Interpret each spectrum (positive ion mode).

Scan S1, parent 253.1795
MAIN PEAKS, >10%	125.0960 [C8H13O+] / 95.0856 [C7H11+] / 107.0855 [C8H11+] / 111.0805 [C7H11O+] / 81.0699 [C6H9+] / 151.1116 [C10H15O+] / 133.1013 [C10H13+] / 109.1012 [C8H13+] / 97.0648 [C6H9O+] / 67.0546 [C5H7+] / 119.0857 [C9H11+] / 93.0700 [C7H9+] / 85.0648 [C5H9O+] / 69.0701 [C5H9+] / 123.0806 [C8H11O+] / 105.0700 [C8H9+] / 69.0338 [C4H5O+] / 55.0182 [C3H3O+]
C15H25O3+; most likely C15H24O3 as [M+H]+. No structure assigned. Observed at 5.1 min.

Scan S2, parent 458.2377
MAIN PEAKS, >10%	149.0598 [C9H9O2+] / 59.0496 [C3H7O+] / 173.0809 [C8H13O4+] / 105.0335 [C7H5O+] / 193.0855 [C11H13O3+] / 117.0911 [C6H13O2+]
OTHER PEAKS, <10%	89.0597 [C4H9O2+] / 163.0757 [C10H11O2+] / 159.0654 [C7H11O4+] / 95.0857 [C7H11+] / 150.0632 / 115.0389 [C5H7O3+]
C22H36NO9+; most likely C22H32O9 as [M+NH4]+. No structure assigned. Observed at 5.1 min.

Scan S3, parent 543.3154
MAIN PEAKS, >10%	83.0856 [C6H11+] / 125.0961 [C8H13O+] / 97.1012 [C7H13+] / 189.1121 [C9H17O4+] / 175.0966 [C8H15O4+] / 89.0598 [C4H9O2+] / 111.0804 [C7H11O+] / 55.0547 [C4H7+] / 227.1281 [C12H19O4+] / 69.0702 [C5H9+] / 107.0855 [C8H11+] / 133.0859 [C6H13O3+] / 213.1121 [C11H17O4+] / 157.0859 [C8H13O3+] / 129.0910 [C7H13O2+] / 153.0911 [C9H13O2+] / 543.3200 [C28H47O10+ (precursor)] / 67.0546 [C5H7+]
The ion is C28H47O10+. Another ion of the same compound would help confirm this. Observed at 5.3 min.

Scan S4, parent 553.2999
MAIN PEAKS, >10%	153.0910 [C9H13O2+] / 139.0753 [C8H11O2+] / 125.0961 [C8H13O+] / 83.0857 [C6H11+] / 97.1012 [C7H13+] / 189.1123 [C9H17O4+] / 227.1280 [C12H19O4+] / 365.1955 [C20H29O6+] / 107.0855 [C8H11+] / 111.0805 [C7H11O+] / 175.0968 [C8H15O4+] / 67.0546 [C5H7+] / 55.0547 [C4H7+] / 213.1123 [C11H17O4+] / 79.0544 [C6H7+] / 93.0698 [C7H9+] / 171.1020 [C9H15O3+] / 81.0701 [C6H9+]
Tentative composition C29H45O10+. Another ion of the same compound would help confirm this. Observed at 5.4 min.

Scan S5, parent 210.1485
MAIN PEAKS, >10%	210.1488 [C12H20NO2+ (precursor)] / 164.1434 [C11H18N+ (CH2O2 lost)] / 94.0651 [C6H8N+] / 140.0706 [C7H10NO2+ (C5H10 lost)] / 108.0807 [C7H10N+]
OTHER PEAKS, <10%	165.1468
C12H20NO2+; most likely C12H19NO2 as [M+H]+. No structure assigned. Observed at 5.4 min.

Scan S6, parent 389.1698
MAIN PEAKS, >10%	389.1695 [C16H31NaO7P+ (precursor)] / 333.1073 [C12H23NaO7P+ (C4H8 lost)] / 259.0341 [C8H13NaO6P+] / 177.0288 [C4H11NaO4P+] / 277.0445 [C8H15NaO7P+]
OTHER PEAKS, <10%	315.0958 [C12H21NaO6P+ (C4H10O lost)] / 287.1020 [C11H21NaO5P+] / 123.0052 [C4H4NaO3+] / 202.9713 [C4H5NaO6P+] / 231.0390 [C7H13NaO5P+] / 334.1100 / 93.0697 [C7H9+] / 179.0676 [C8H12NaO3+] / 105.0333 [C7H5O+]
C16H31NaO7P+; most likely C16H31O7P as [M+Na]+. No structure assigned. Observed at 5.5 min.

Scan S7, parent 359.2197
MAIN PEAKS, >10%	359.2196 [C22H31O4+ (precursor)] / 95.0855 [C7H11+] / 107.0853 [C8H11+]
OTHER PEAKS, <10%	105.0335 [C7H5O+] / 83.0856 [C6H11+] / 81.0699 [C6H9+] / 93.0699 [C7H9+] / 109.1011 [C8H13+] / 109.0649 [C7H9O+] / 69.0702 [C5H9+] / 99.0442 [C5H7O2+] / 67.0545 [C5H7+] / 55.0547 [C4H7+] / 133.1008 [C10H13+] / 121.1012 [C9H13+] / 135.0808 [C9H11O+] / 127.1115 [C8H15O+] / 147.1167 [C11H15+]
The ion is C22H31O4+. Observed at 5.6 min.

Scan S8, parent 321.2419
MAIN PEAKS, >10%	321.2428 [C20H33O3+ (precursor)] / 165.1275 [C11H17O+] / 303.2310 [C20H31O2+ (H2O lost)] / 261.2213 [C18H29O+ (C2H4O2 lost)] / 97.1012 [C7H13+] / 107.0855 [C8H11+] / 81.0700 [C6H9+] / 71.0858 [C5H11+] / 245.0694 / 95.0854 [C7H11+] / 125.0960 [C8H13O+] / 93.0701 [C7H9+] / 55.0548 [C4H7+] / 99.0805 [C6H11O+] / 237.1481 [C14H21O3+ (C6H12 lost)] / 109.0648 [C7H9O+] / 67.0545 [C5H7+] / 133.1010 [C10H13+]
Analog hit: 8-hydroxy-8-(3-octyloxiran-2-yl)octanoic acid | CCCCCCCCC1OC1C(O)CCCCCCC(=O)O | [M+H-2H2O]+ | delta +42.0106 | +C2H2O. (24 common, 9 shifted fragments) Ion formula C20H33O3+. The formula is firmer than the structure. Observed at 5.6 min.

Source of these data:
Acquired on: Q Exactive
Method: C18 RP-UHPLC Q Exactive positive
Run type: blank
Title: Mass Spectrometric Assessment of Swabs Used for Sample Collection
